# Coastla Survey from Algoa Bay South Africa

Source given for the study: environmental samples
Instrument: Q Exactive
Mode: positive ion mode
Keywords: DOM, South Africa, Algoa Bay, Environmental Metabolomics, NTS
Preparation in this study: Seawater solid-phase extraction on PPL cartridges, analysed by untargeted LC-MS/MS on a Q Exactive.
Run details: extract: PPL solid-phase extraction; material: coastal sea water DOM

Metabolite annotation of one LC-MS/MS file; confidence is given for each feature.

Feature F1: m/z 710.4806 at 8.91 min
LARGE (>10%) at m/z 86.097 [C5H12N+]; 143.118 [C7H15N2O+]; 171.113 [C8H15N2O2+]; 185.129 [C9H17N2O2+]; 187.144 [C9H19N2O2+]; 197.129 [C10H17N2O2+]; 199.180 [C11H23N2O+]; 215.139 [C10H19N2O3+]; 227.175 [C12H23N2O2+]; 239.176 [C13H23N2O2+]; 284.196 [C12H24N6O2+•]; 296.197 [C15H26N3O3+]; 298.212; 310.213 [C16H28N3O3+]; 328.223; 494.335 [C25H44N5O5+]; 593.404; 692.470 [C35H62N7O7+].
ID: Likely formula C35H63N7O8 ([M+H]+, ion C35H64N7O8+). Likely class: Carboxylic acids and derivatives.

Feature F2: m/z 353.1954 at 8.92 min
LARGE (>10%) at m/z 81.070 [C6H9+]; 95.086 [C7H11+]; 109.101 [C8H13+]; 119.086 [C9H11+]; 137.060 [C8H9O2+]; 145.101 [C11H13+]; 149.060 [C9H9O2+]; 163.075 [C10H11O2+]; 163.112 [C11H15O+]; 175.075 [C11H11O2+]; 229.159 [C16H21O+]; 235.149 [C18H19+]; 253.158; 257.154 [C17H21O2+]; 271.169 [C18H23O2+]; 281.154 [C19H21O2+]; 299.164 [C19H23O3+]; 317.175 [C19H25O4+].
ID: Likely formula C19H28O6 ([M+H]+, ion C19H29O6+).

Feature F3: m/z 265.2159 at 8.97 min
LARGE (>10%) at m/z 81.070 [C6H9+]; 95.086 [C7H11+]; 107.086 [C8H11+]; 109.102 [C8H13+]; 119.086 [C9H11+]; 121.065 [C8H9O+]; 121.101 [C9H13+]; 123.081 [C8H11O+]; 123.117 [C9H15+]; 135.081 [C9H11O+]; 137.096 [C9H13O+]; 159.117; 163.112 [C11H15O+]; 173.132; 191.143 [C13H19O+]; 229.195 [C17H25+]; 247.205 [C17H27O+]; 265.217 [C17H29O2+ precursor].
ID: Composition C17H29O2+; not identified further.

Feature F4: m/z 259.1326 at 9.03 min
LARGE (>10%) at m/z 105.034 [C7H5O+]; 109.065 [C7H9O+]; 111.044 [C6H7O2+]; 133.065 [C9H9O+]; 213.128 [C15H17O+]; 259.134 [C16H19O3+ precursor].
SMALL (<10%) at m/z 109.102 [C8H13+]; 137.096 [C9H13O+]; 145.101 [C11H13+]; 157.101 [C12H13+]; 171.117 [C13H15+]; 199.111 [C14H15O+]; 199.149; 213.165; 217.122 [C14H17O2+]; 227.183; 241.121; 241.158.
ID: Composition C16H19O3+; not identified further.

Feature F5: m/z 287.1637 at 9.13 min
LARGE (>10%) at m/z 83.050 [C5H7O+]; 109.102 [C8H13+]; 137.096 [C9H13O+]; 149.060 [C9H9O2+]; 157.101 [C12H13+]; 163.028; 203.107 [C13H15O2+]; 245.153; 287.164 [C18H23O3+ precursor].
SMALL (<10%) at m/z 93.070 [C7H9+]; 95.086 [C7H11+]; 121.101 [C9H13+]; 133.102 [C10H13+]; 145.101 [C11H13+]; 171.117 [C13H15+]; 205.124; 241.159 [C17H21O+]; 269.150.
ID: Composition C18H23O3+; not identified further.

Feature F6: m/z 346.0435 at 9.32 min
LARGE (>10%) at m/z 91.055 [C7H7+]; 117.070 [C9H9+]; 159.068 [C10H9NO+•]; 179.086 [C14H11+]; 180.093 [C14H12+•]; 210.963 [C8H6BrNO+•]; 220.112 [C16H14N+]; 223.970 [C9H7BrNO+]; 232.112 [C17H14N+]; 248.107 [C17H14NO+]; 249.115 [C17H15NO+•]; 300.038 [C16H15BrN+]; 328.033.
SMALL (<10%) at m/z 141.070 [C11H9+]; 234.091 [C16H12NO+]; 265.195; 311.200; 346.046 [C17H17BrNO2+ precursor].
ID: Likely formula C17H16BrNO2 ([M+H]+, ion C17H17BrNO2+).

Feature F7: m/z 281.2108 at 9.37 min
LARGE (>10%) at m/z 95.086 [C7H11+]; 109.101 [C8H13+]; 121.101 [C9H13+]; 125.096 [C8H13O+]; 139.112 [C9H15O+]; 167.107 [C10H15O2+]; 263.201 [C17H27O2+]; 281.211 [C17H29O3+ precursor].
SMALL (<10%) at m/z 81.070 [C6H9+]; 93.070 [C7H9+]; 97.065 [C6H9O+]; 107.086 [C8H11+]; 115.112 [C7H15O+]; 119.086 [C9H11+]; 123.117 [C9H15+]; 133.102 [C10H13+]; 155.107 [C9H15O2+]; 161.132 [C12H17+].
ID: Composition C17H29O3+; not identified further.

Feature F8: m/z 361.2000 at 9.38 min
LARGE (>10%) at m/z 81.071 [C6H9+]; 93.070 [C7H9+]; 95.086 [C7H11+]; 105.070 [C8H9+]; 107.049 [C7H7O+]; 107.086 [C8H11+]; 109.102 [C8H13+]; 119.086 [C9H11+]; 121.102 [C9H13+]; 133.101 [C10H13+]; 135.081 [C9H11O+]; 145.101 [C11H13+]; 157.102 [C12H13+]; 283.170; 325.179; 329.175; 343.190; 361.198 [C21H29O5+ precursor].
ID: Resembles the [M+H-H2O]+ spectrum of FA 18:4+1O (CCC=CCC1C(=O)C=CC1CCCCCCCC(=O)O, m/z 275.2006); the precursor differs by +C3H2O3. 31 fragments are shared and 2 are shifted. Ion formula C21H29O5+. The link is tentative.

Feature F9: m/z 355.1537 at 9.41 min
LARGE (>10%) at m/z 99.044 [C5H7O2+]; 183.080 [C13H11O+]; 195.080 [C14H11O+]; 197.096 [C14H13O+]; 221.096 [C16H13O+]; 224.083 [C15H12O2+•]; 225.091 [C15H13O2+]; 239.106 [C16H15O2+]; 263.107 [C18H15O2+].
SMALL (<10%) at m/z 117.055; 133.028 [C8H5O2+]; 179.085; 193.101 [C15H13+]; 196.088; 211.112 [C15H15O+]; 245.096; 291.138 [C20H19O2+]; 319.133 [C21H19O3+].
ID: Composition C21H23O5+; not identified further.

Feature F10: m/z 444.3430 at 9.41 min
LARGE (>10%) at m/z 115.087 [C5H11N2O+]; 116.071 [C5H10NO2+]; 133.097 [C5H13N2O2+]; 172.108 [C7H14N3O2+]; 444.342 [C23H46N3O5+ precursor].
SMALL (<10%) at m/z 87.045 [C4H7O2+]; 93.070; 95.086 [C7H11+]; 103.039 [C4H7O3+]; 107.086; 121.065 [C8H9O+]; 127.087 [C6H11N2O+]; 147.081 [C10H11O+]; 165.091 [C10H13O2+]; 190.119; 237.221; 409.257; 426.332.
ID: Likely formula C23H45N3O5 ([M+H]+, ion C23H46N3O5+).
Structure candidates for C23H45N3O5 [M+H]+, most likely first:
  0.21 CCCCCCCCCCCCCC(O)CC(=O)NCC(=O)NC(CCCN)C(=O)O (in silico)
  0.79 not listed

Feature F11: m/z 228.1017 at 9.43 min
LARGE (>10%) at m/z 143.086 [C11H11+]; 155.049 [C11H7O+]; 157.089 [C11H11N+•]; 159.080 [C11H11O+]; 167.073 [C12H9N+•]; 169.065 [C12H9O+]; 172.112 [C12H14N+]; 210.091 [C14H12NO+]; 213.078 [C13H11NO2+•]; 228.102 [C14H14NO2+ precursor].
SMALL (<10%) at m/z 95.086; 131.086 [C10H11+]; 141.070 [C11H9+]; 156.080 [C11H10N+]; 182.097 [C13H12N+]; 185.083; 199.062; 200.106.
ID: Likely formula C14H13NO2 ([M+H]+, ion C14H14NO2+).

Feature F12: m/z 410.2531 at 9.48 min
LARGE (>10%) at m/z 81.070 [C6H9+]; 95.086 [C7H11+]; 107.086 [C8H11+]; 109.101 [C8H13+]; 121.102 [C9H13+]; 123.117 [C9H15+]; 133.065 [C9H9O+]; 143.086 [C11H11+]; 231.139 [C15H19O2+]; 285.242 [C17H33O3+]; 293.190 [C21H25O+]; 297.185 [C20H25O2+]; 311.200 [C21H27O2+]; 315.194; 329.212 [C21H29O3+]; 339.196 [C22H27O3+]; 357.207 [C22H29O4+]; 375.217 [C22H31O5+].
ID: Composition C22H36NO6+; not identified further.
